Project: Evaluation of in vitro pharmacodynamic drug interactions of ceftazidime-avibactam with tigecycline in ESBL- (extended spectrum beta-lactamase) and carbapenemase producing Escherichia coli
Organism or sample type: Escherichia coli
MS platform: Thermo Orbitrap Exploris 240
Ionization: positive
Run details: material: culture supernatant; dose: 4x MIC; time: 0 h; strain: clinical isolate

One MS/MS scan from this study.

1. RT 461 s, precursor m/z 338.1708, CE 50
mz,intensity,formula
55.0863,220,
72.0806,999,C4H10N+
129.1022,599,C6H13N2O+
136.0756,251,C8H10NO+
154.9683,202,
214.2062,204,
263.1573,260,

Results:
1 (338.1708): C16H24N3O5+; most likely C16H23N3O5 as [M+H]+. No structure assigned.
Candidates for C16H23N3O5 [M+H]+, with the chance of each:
  0.07 Gly-Val-Tyr, CC(C)C(NC(=O)CN)C(=O)NC(Cc1ccc(O)cc1)C(=O)O
  0.05 Val-Gly-Tyr, CC(C)C(N)C(=O)NCC(=O)NC(Cc1ccc(O)cc1)C(=O)O
  0.88 other
